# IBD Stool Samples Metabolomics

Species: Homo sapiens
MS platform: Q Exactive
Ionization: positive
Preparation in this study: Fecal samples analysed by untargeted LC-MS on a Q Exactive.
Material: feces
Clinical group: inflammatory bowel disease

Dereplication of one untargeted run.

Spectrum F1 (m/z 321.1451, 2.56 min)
136.0762 1000 "C8H10NO+ (C8H11NO4 lost)"
150.0552 750 "C8H8NO2+ (C8H13NO3 lost)"
164.0707 673 "C9H10NO2+ (C7H11NO3 lost)"
182.0817 569 "C9H12NO3+ (C7H9NO2 lost)"
122.0603 487 "C7H8NO+ (C9H13NO4 lost)"
138.0918 183 "C8H12NO+ (C8H9NO4 lost)"
153.0549 129 "C8H9O3+ (C8H12N2O2 lost)"
168.0657 118 "C8H10NO3+ (C8H11NO2 lost)"
84.0810 87 "C5H10N+"
86.0966 86 "C5H12N+"
165.0743 83
120.0811 80 "C8H10N+"
137.0794 72
183.0854 57
70.0654 55 "C4H8N+"
116.0710 52 "C5H10NO2+"
151.0585 50
178.0867 47 "C10H12NO2+ (C6H9NO3 lost)"
139.0393 44 "C7H7O3+ (C9H14N2O2 lost)"
123.0636 40
129.1028 38
243.1128 35
166.0865 34
285.1237 33
303.1345 32
124.0761 32
94.0652 28
226.0865 27
130.0867 26
72.0812 24
286.1073 24
162.0550 22
ID: Tentative composition C16H21N2O5+. This ion alone may not settle the call.

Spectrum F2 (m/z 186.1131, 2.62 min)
126.0917 1000 "C7H12NO+ (C2H4O2 lost)"
186.1129 588 "precursor"
72.0811 515 "C4H10N+ (C5H6O3 lost)"
140.1074 428 "C8H14NO+ (CH2O2 lost)"
118.0865 316 "C5H12NO2+ (C4H4O lost)"
109.1014 252 "C8H13+ (CH3NO3 lost)"
71.0494 128 "C4H7O+ (C5H9NO2 lost)"
83.0857 117 "C6H11+ (C3H5NO3 lost)"
127.1121 97 "C8H15O+ (CHNO2 lost)"
81.0701 93 "C6H9+ (C3H7NO3 lost)"
127.0950 85
84.0809 81 "C5H10N+ (C4H6O3 lost)"
112.1122 79 "C7H14N+ (C2H2O3 lost)"
86.0965 78 "C5H12N+ (C4H4O3 lost)"
55.0548 76 "C4H7+ (C5H9NO3 lost)"
126.0554 67 "C6H8NO2+ (C3H8O lost)"
142.1230 66 "C8H16NO+ (CO2 lost)"
122.0969 62 "C8H12N+ (CH2O2 + H2O lost)"
84.0446 59 "C4H6NO+ (C5H10O2 lost)"
67.0546 57 "C5H7+ (C4H9NO3 lost)"
109.0651 56 "C7H9O+ (C2H7NO2 lost)"
75.0443 51 "C3H7O2+ (C6H9NO lost)"
163.9402 50
123.0807 43 "C8H11O+ (CH5NO2 lost)"
70.0655 43 "C4H8N+ (C5H8O3 lost)"
85.0649 43 "C5H9O+ (C4H7NO2 lost)"
83.0493 40 "C5H7O+ (C4H9NO2 lost)"
128.9510 40
95.0856 40
55.9349 39
107.0857 37
119.9755 37
80.0497 36
121.1013 36
98.0966 35
90.9478 34
ID: The ion is C9H16NO3+.

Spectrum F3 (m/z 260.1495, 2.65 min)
179.1069 1000 "C11H15O2+ (CH7NO3 lost)"
165.0912 524 "C10H13O2+ (C2H9NO3 lost)"
225.1122 447 "C12H17O4+ (H2O + NH3 lost)"
119.0858 380 "C9H11+ (C3H11NO5 lost)"
207.1019 314 "C12H15O3+ (2 H2O + NH3 lost)"
161.0962 243 "C11H13O+ (CH9NO4 lost)"
243.1228 204 "C12H19O5+ (NH3 lost)"
189.0914 168 "C12H13O2+ (H9NO3 lost)"
180.1103 123
137.0965 89 "C9H13O+ (C3H9NO4 lost)"
133.1015 87 "C10H13+ (C2H9NO5 lost)"
226.1155 64
166.0945 56
147.0807 55 "C10H11O+ (C2H11NO4 lost)"
208.1052 39
120.0891 38
125.0600 34
162.0995 34
197.1177 32
163.1118 29
117.0701 29
190.0946 25
244.1263 24
91.0542 21
ID: The ion is C12H22NO5+.

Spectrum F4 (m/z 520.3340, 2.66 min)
89.0598 1000 "C4H9O2+"
133.0863 625 "C6H13O3+"
86.0966 236
177.1126 147 "C8H17O4+"
70.0655 144
84.0810 96
120.0812 82
87.0442 82 "C4H7O2+"
129.1025 73
72.0811 72
136.0763 62
201.1238 55
180.1022 54 "C10H14NO2+"
116.0709 52
110.0716 43
90.0631 41
130.0866 36
187.1083 35
159.0918 32
134.0897 31
104.0530 29
74.0605 29
173.1290 27
56.0501 25
132.1024 25
101.0710 25
107.0707 23
200.1398 22
91.8891 22
213.1236 21
229.1548 21
ID: The ion is C22H50NO12+. Class: Organooxygen compounds.

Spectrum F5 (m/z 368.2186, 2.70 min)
182.0817 1000 "C9H12NO3+ (C9H18N2O2 lost)"
164.0707 567 "C9H10NO2+"
124.0760 130 "C7H10NO+"
183.0850 93
86.0966 68 "C5H12N+"
70.0655 56 "C4H8N+"
165.0742 52
126.0917 49 "C7H12NO+"
180.1023 47 "C10H14NO2+ (C8H16N2O3 lost)"
368.2167 37 "precursor"
136.0764 36
84.0810 35
120.0811 26
323.1605 25
188.0711 23
72.0811 21
ID: The ion is C18H30N3O5+. This ion alone may not settle the call.

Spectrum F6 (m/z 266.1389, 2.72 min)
100.0758 1000 "C5H10NO+ (C9H10O3 lost)"
120.0811 402 "C8H10N+ (C6H10O4 lost)"
118.0865 380 "C5H12NO2+ (C9H8O2 lost)"
107.0493 227 "C7H7O+ (C7H13NO3 lost)"
157.0498 99 "C7H9O4+ (C7H11N lost)"
266.1387 95 "precursor"
72.0811 86 "C4H10N+ (C10H10O4 lost)"
121.0844 62
87.0442 59 "C4H7O2+ (C10H13NO2 lost)"
101.0792 49
119.0899 28
108.0527 22
124.0761 22
ID: The ion is C14H20NO4+.

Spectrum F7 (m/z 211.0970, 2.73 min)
193.0865 1000 "C11H13O3+ (H2O lost)"
149.0600 757 "C9H9O2+ (C2H6O2 lost)"
165.0913 511 "C10H13O2+ (CH2O2 lost)"
123.0443 425 "C7H7O2+ (C4H8O2 lost)"
194.0899 122
150.0633 81
175.0757 72 "C11H11O2+ (2 H2O lost)"
166.0946 52
55.0548 36
124.0479 35
147.0808 33
137.0601 26
ID: C11H15O4+; most likely C11H14O4 as [M+H]+. No structure assigned.
Structure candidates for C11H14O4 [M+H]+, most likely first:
0.42 O=C(O)CCCCc1cc(O)cc(O)c1
0.08 5-34DiHydroxyPhenylValeric acid, O=C(O)CCCCc1ccc(O)c(O)c1
0.50 not listed

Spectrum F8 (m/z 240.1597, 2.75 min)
116.0709 1000 "C5H10NO2+ (C8H12O lost)"
240.1597 544 "precursor"
70.0655 427 "C4H8N+ (C9H14O3 lost)"
97.1013 217 "C7H13+ (C6H9NO3 lost)"
180.1023 176
125.0966 96 "C8H13O+ (C5H9NO2 lost)"
192.1024 93
164.1074 67
55.0548 60 "C4H7+ (C9H15NO3 lost)"
124.0761 58
107.0857 55 "C8H11+ (C5H11NO3 lost)"
194.1181 52
69.0703 38 "C5H9+ (C8H13NO3 lost)"
83.0857 36 "C6H11+ (C7H11NO3 lost)"
139.1122 35
95.0856 34 "C7H11+ (C6H11NO3 lost)"
163.0752 34
117.0742 32
181.1056 32
223.0967 30
81.0701 28 "C6H9+ (C7H13NO3 lost)"
198.1131 26
69.0338 25
79.0544 25 "C6H7+ (C7H15NO3 lost)"
212.1286 23
195.1014 23
210.1126 23
223.0603 22
179.1071 22
194.1549 22 "C12H20NO+ (CH2O2 lost)"
205.0861 21
99.0442 21
135.0807 21
110.0602 20
ID: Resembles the [M+H-H2O]+ spectrum of 3-hydroxylauroyl proline (CCCCCCCCCC(O)CC(=O)N1CCCC1C(=O)O, m/z 296.2220); the precursor differs by -C4H8. That gives C13H22NO3+. The formula is firmer than the structure.

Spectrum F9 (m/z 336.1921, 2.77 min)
120.0811 1000 "C8H10N+"
177.1026 941 "C10H13N2O+ (C7H13NO3 lost)"
86.0966 233 "C5H12N+"
205.0976 159 "C11H13N2O2+ (C6H13NO2 lost)"
132.1023 142 "C6H14NO2+"
124.0761 125 "C7H10NO+"
143.1182 125 "C7H15N2O+ (C10H11NO3 lost)"
214.1078 124 "C10H16NO4+ (C7H10N2 lost)"
267.0541 121
292.1544 106 "C16H22NO4+ (CH4N2 lost)"
196.0974 102 "C10H14NO3+ (C7H12N2O lost)"
178.1059 91
121.0843 91
145.1339 62 "C7H17N2O+ (C10H9NO3 lost)"
86.0602 56 "C4H8NO+"
123.0444 49 "C7H7O2+"
84.0809 47 "C5H10N+"
166.0865 46 "C9H12NO2+ (C8H14N2O2 lost)"
178.0865 36
102.0915 34
189.1236 33
70.0654 31
285.0652 29
210.1129 26
72.0811 26
149.0599 25
128.1074 23
168.1022 21
206.1009 21
95.0856 20
ID: C17H26N3O4+; most likely C17H25N3O4 as [M+H]+. No structure assigned.
Structure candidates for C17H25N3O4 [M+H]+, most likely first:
0.14 Gly-Phe-Ile, CCC(C)C(NC(=O)C(Cc1ccccc1)NC(=O)CN)C(=O)O
0.13 Gly-Phe-Leu, CC(C)CC(NC(=O)C(Cc1ccccc1)NC(=O)CN)C(=O)O
0.04 Phe-Gly-Leu, CC(C)CC(NC(=O)CNC(=O)C(N)Cc1ccccc1)C(=O)O
0.03 Phe-Gly-Ile, CCC(C)C(NC(=O)CNC(=O)C(N)Cc1ccccc1)C(=O)O
0.66 not listed

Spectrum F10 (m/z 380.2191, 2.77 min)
187.1446 1000 "C9H19N2O2+ (C10H11NO3 lost)"
86.0966 259 "C5H12N+"
215.1391 230 "C10H19N2O3+ (C9H11NO2 lost)"
120.0811 227 "C8H10N+"
101.0711 187 "C4H9N2O+"
221.1286 182 "C12H17N2O2+ (C7H13NO3 lost)"
188.1481 116
74.0603 98 "C3H8NO+"
143.1181 67 "C7H15N2O+"
166.0867 67 "C9H12NO2+"
176.1075 65 "C11H14NO+"
70.0655 64 "C4H8N+"
120.0446 58 "C7H6NO+"
177.1032 51 "C10H13N2O+"
249.1236 51 "C13H17N2O3+ (C6H13NO2 lost)"
142.1232 45 "C8H16NO+"
214.1075 44 "C10H16NO4+ (C9H14N2O lost)"
136.0763 43 "C8H10NO+"
84.0810 42 "C5H10N+"
267.1687 38
116.0709 37
124.0763 36
84.0447 30
56.0501 30
130.0869 28
279.1711 26
216.1432 24
154.0843 24
180.1026 24
72.0811 22
86.0603 21
222.1325 20
137.0603 20
ID: C19H30N3O5+; most likely C19H29N3O5 as [M+H]+. No structure assigned. Class: Polypeptides.
Structure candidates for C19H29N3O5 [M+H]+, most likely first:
0.44 Thr-Ile-Phe, CCC(C)C(NC(=O)C(N)C(C)O)C(=O)NC(Cc1ccccc1)C(=O)O
0.07 Thr-Leu-Phe, CC(C)CC(NC(=O)C(N)C(C)O)C(=O)NC(Cc1ccccc1)C(=O)O
0.49 not listed

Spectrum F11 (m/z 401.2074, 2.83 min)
72.0811 1000 "C4H10N+"
220.1334 785 "C13H18NO2+ (C9H11NO3 lost)"
236.1283 744 "C13H18NO3+ (C9H11NO2 lost)"
86.0966 544 "C5H12N+"
253.1549 524 "C13H21N2O3+ (C9H8O2 lost)"
237.1599 440 "C13H21N2O2+ (C9H8O3 lost)"
401.2070 395 "precursor"
107.0493 234 "C7H7O+"
123.0443 190 "C7H7O2+"
165.0550 161 "C9H9O3+"
70.0655 136 "C4H8N+"
221.1368 117
237.1322 111
143.1183 107 "C7H15N2O+"
149.0600 97 "C9H9O2+"
180.1020 86 "C10H14NO2+"
84.0809 84 "C5H10N+"
254.1587 83
129.1026 76 "C6H13N2O+"
238.1634 71
245.1863 64
124.0760 48 "C7H10NO+"
73.0845 42
270.1812 38
235.1436 38
219.1498 37
120.0811 37
111.0442 37
188.0689 36
171.1133 35
157.0974 35
231.1710 32
89.0597 30
383.1966 28
225.1608 28
178.0868 27
ID: C22H29N2O5+; most likely C22H28N2O5 as [M+H]+. No structure assigned.
Structure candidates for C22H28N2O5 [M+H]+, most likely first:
0.22 O=C(CCc1ccc(O)cc1)NCCCCNC(=O)CCc1ccc(O)c(O)c1 (in silico)
0.78 not listed

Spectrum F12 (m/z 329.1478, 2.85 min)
329.1475 1000 "precursor"
149.0600 608 "C9H9O2+ (C7H13N2NaO2 lost)"
123.0444 125 "C7H7O2+"
84.0809 93 "C5H10N+"
191.0554 87 "C8H10NNaO3+•"
130.0866 81 "C6H12NO2+ (C10H10NNaO2 lost)"
175.0757 77 "C11H11O2+ (C5H11N2NaO2 lost)"
165.0545 67 "C9H9O3+ (C7H13N2NaO lost)"
295.0966 67
196.1705 62
313.1066 62
161.0600 51 "C10H9O2+ (C6H13N2NaO2 lost)"
86.0966 48 "C5H12N+"
132.0424 48 "C6H7NNaO+ (C10H15NO3 lost)"
120.0811 35 "C8H10N+"
70.0655 34 "C4H8N+"
241.1916 31
121.0650 31 "C8H9O+"
95.0857 29 "C7H11+"
107.0494 29 "C7H7O+"
136.0762 28 "C8H10NO+ (C8H12NNaO3 lost)"
184.0432 26
91.8898 26
166.0869 25 "C9H12NO2+ (C7H10NNaO2 lost)"
259.2021 25
182.0816 24 "C9H12NO3+ (C7H10NNaO lost)"
72.0812 24
107.0857 24
204.0637 24
314.1730 23
267.1233 23
180.1024 22
312.2534 22
163.0753 22
147.0444 22
67.0547 19
ID: The ion is C16H22N2NaO4+. This ion alone may not settle the call.

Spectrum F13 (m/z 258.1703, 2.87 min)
116.0709 1000 "C5H10NO2+ (C8H14O2 lost)"
86.0966 870 "C5H12N+ (C8H12O4 lost)"
70.0655 447 "C4H8N+ (C9H16O4 lost)"
164.0947 418
146.1179 369 "C7H16NO2+ (C6H8O2 lost)"
258.1702 211 "precursor"
240.1596 205 "C13H22NO3+ (H2O lost)"
97.1013 84 "C7H13+ (C6H11NO4 lost)"
83.0857 67 "C6H11+ (C7H13NO4 lost)"
126.0917 60 "C7H12NO+ (C6H12O3 lost)"
134.0842 57
55.0548 56 "C4H7+"
212.1650 53 "C12H22NO2+ (CH2O2 lost)"
125.0964 51 "C8H13O+ (C5H11NO3 lost)"
148.0972 44 "C6H14NO3+ (C7H10O lost)"
117.0741 42
199.1810 34
241.1633 28
84.0809 27
107.0857 26
155.0894 23
69.0704 21
81.0701 20
ID: C13H24NO4+; most likely C13H23NO4 as [M+H]+. No structure assigned.
Structure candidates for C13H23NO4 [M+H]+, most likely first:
0.15 CCCCCC(O)CC(=O)N1CCCC1C(=O)O (in silico)
0.85 not listed

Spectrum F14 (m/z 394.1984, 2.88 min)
201.1240 1000 "C9H17N2O3+ (C10H11NO3 lost)"
271.1206 349 "C16H17NO3+•"
86.0966 337 "C5H12N+"
120.0811 302 "C8H10N+"
166.0865 230 "C9H12NO2+"
229.1185 129 "C10H17N2O4+ (C9H11NO2 lost)"
183.1134 88 "C9H15N2O2+"
272.1280 84 "C16H18NO3+ (C3H10N2O3 lost)"
141.1027 80 "C7H13N2O+"
202.1276 73
156.1020 70 "C8H14NO2+"
84.0809 69 "C5H10N+"
70.0655 61 "C4H8N+"
100.0759 48 "C5H10NO+"
180.1027 40 "C10H14NO2+"
72.0812 39
88.0396 35
124.0761 34
184.0977 33
234.0767 32
121.0846 30
171.1500 29
116.0710 28
147.0446 27
167.0903 24
138.0920 23
132.0848 23
149.0601 22
149.0239 22
136.0764 21
95.0492 21
279.2436 21
110.0716 20
69.0704 20
ID: C19H28N3O6+; most likely C19H27N3O6 as [M+H]+. No structure assigned.
Structure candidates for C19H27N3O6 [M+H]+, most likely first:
0.52 Asp-Ile-Phe, CCC(C)C(NC(=O)C(N)CC(=O)O)C(=O)NC(Cc1ccccc1)C(=O)O
0.07 Asp-Leu-Phe, CC(C)CC(NC(=O)C(N)CC(=O)O)C(=O)NC(Cc1ccccc1)C(=O)O
0.41 not listed

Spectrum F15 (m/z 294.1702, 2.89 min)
123.0443 1000 "C7H7O2+ (C9H17NO2 lost)"
86.0966 404 "C5H12N+"
191.0707 291 "C11H11O3+ (C5H13NO lost)"
104.1071 273 "C5H14NO+ (C11H10O3 lost)"
294.1716 253 "precursor"
87.0442 108 "C4H7O2+"
69.0339 104 "C4H5O+"
149.0600 95 "C9H9O2+ (C7H15NO2 lost)"
124.0478 76
152.1072 72 "C9H14NO+ (C7H10O3 lost)"
276.1595 60 "C16H22NO3+ (H2O lost)"
105.0548 54 "C4H9O3+ (C12H15NO lost)"
145.0649 49 "C10H9O+ (C6H15NO3 lost)"
163.0756 47 "C10H11O2+ (C6H13NO2 lost)"
192.0742 34
173.0599 33
69.0703 33
124.0762 29
147.0444 28
170.0969 24
87.0999 24
155.0705 23
87.0805 22
84.0810 22
190.0588 21
184.1125 21
251.1071 21
131.0497 21
191.0919 21
93.0701 20
ID: The ion is C16H24NO4+. Class: Phenols.

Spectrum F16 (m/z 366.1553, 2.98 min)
149.0600 1000 "C9H9O2+"
123.0444 917 "C7H7O2+"
121.0651 431 "C8H9O+"
150.0634 99
167.0706 75 "C9H11O3+ (C9H13NO4 lost)"
124.0478 71
122.0685 36
165.0549 23
ID: C18H24NO7+; most likely C18H20O7 as [M+NH4]+. No structure assigned.

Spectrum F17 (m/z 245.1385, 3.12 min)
121.1014 1000 "C9H13+ (C3H8O5 lost)"
163.1118 823 "C11H15O+ (CH6O4 lost)"
181.1226 667 "C11H17O2+ (CH2O2 + H2O lost)"
107.0857 384 "C8H11+ (C4H10O5 lost)"
169.0862 213 "C9H13O3+ (C3H8O2 lost)"
135.1171 211 "C10H15+ (C2H6O5 lost)"
93.0700 204 "C7H9+ (C5H12O5 lost)"
81.0701 172 "C6H9+ (C6H12O5 lost)"
145.1015 166 "C11H13+ (CH8O5 lost)"
139.0758 157 "C8H11O2+ (C4H10O3 lost)"
191.1070 149 "C12H15O2+ (3 H2O lost)"
119.0858 117 "C9H11+ (C3H10O5 lost)"
164.1153 105
167.1069 100 "C10H15O2+ (C2H6O3 lost)"
67.0546 99 "C5H7+ (C7H14O5 lost)"
105.0701 98 "C8H9+ (C4H12O5 lost)"
227.1279 96 "C12H19O4+ (H2O lost)"
122.1048 94
182.1261 91
209.1175 88 "C12H17O3+ (2 H2O lost)"
99.0441 87 "C5H7O2+ (C7H14O3 lost)"
139.1122 79 "C9H15O+ (C3H6O4 lost)"
95.0856 62 "C7H11+ (C5H10O5 lost)"
121.0651 55 "C8H9O+ (C4H12O4 lost)"
97.0650 54 "C6H9O+ (C6H12O4 lost)"
79.0545 52 "C6H7+ (C6H14O5 lost)"
149.0963 51 "C10H13O+ (C2H8O4 lost)"
147.1172 49 "C11H15+ (CH6O5 lost)"
69.0338 47 "C4H5O+ (C8H16O4 lost)"
86.0966 45
229.1437 42
101.0598 41 "C5H9O2+ (C7H12O3 lost)"
153.1277 40 "C10H17O+ (C2H4O4 lost)"
69.0702 40
109.0650 35
135.0809 34
ID: C12H21O5+; most likely C12H20O5 as [M+H]+. No structure assigned.

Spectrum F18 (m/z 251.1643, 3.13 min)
233.1538 1000 "C15H21O2+ (H2O lost)"
135.0808 956 "C9H11O+ (C6H12O2 lost)"
215.1431 731 "C15H19O+ (2 H2O lost)"
251.1643 729 "precursor"
191.1434 699 "C13H19O+ (C2H4O2 lost)"
149.0964 575 "C10H13O+ (C5H10O2 lost)"
189.1279 528 "C13H17O+ (C2H6O2 lost)"
173.0964 441 "C12H13O+ (C3H10O2 lost)"
187.1487 326
81.0702 318 "C6H9+ (C9H14O3 lost)"
191.1068 316 "C12H15O2+ (C3H8O lost)"
145.1014 307 "C11H13+ (C4H10O3 lost)"
205.1591 301 "C14H21O+ (CH2O2 lost)"
121.1014 285 "C9H13+ (C6H10O3 lost)"
107.0858 280 "C8H11+ (C7H12O3 lost)"
83.0493 266 "C5H7O+ (C10H16O2 lost)"
69.0703 256 "C5H9+ (C10H14O3 lost)"
137.0967 252 "C9H13O+ (C6H10O2 lost)"
173.1330 248 "C13H17+ (C2H6O3 lost)"
95.0857 247 "C7H11+ (C8H12O3 lost)"
93.0699 246 "C7H9+ (C8H14O3 lost)"
147.0812 226 "C10H11O+ (C5H12O2 lost)"
115.0757 225
109.0650 188 "C7H9O+ (C8H14O2 lost)"
131.0859 183 "C10H11+ (C5H12O3 lost)"
105.0700 182 "C8H9+ (C7H14O3 lost)"
119.0859 178 "C9H11+ (C6H12O3 lost)"
133.1017 160 "C10H13+ (C5H10O3 lost)"
175.1119 159 "C12H15O+ (C3H8O2 lost)"
109.1014 155 "C8H13+ (C7H10O3 lost)"
123.1170 146 "C9H15+ (C6H8O3 lost)"
159.0807 143
161.0963 143 "C11H13O+ (C4H10O2 lost)"
177.0916 142 "C11H13O2+ (C4H10O lost)"
97.0648 141 "C6H9O+ (C9H14O2 lost)"
147.1172 133 "C11H15+ (C4H8O3 lost)"
ID: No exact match. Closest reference: 5-hydroxyculmorin, CC1(C)C(O)CCC2(C)C3C(O)CC2(C)C(O)C31 ([M+H-H2O]+ 237.1849), shifted by +13.9793 (+O -H2). That gives C15H23O3+. Suggests CH2 oxidized to a carbonyl. Treat the relationship as a lead only.
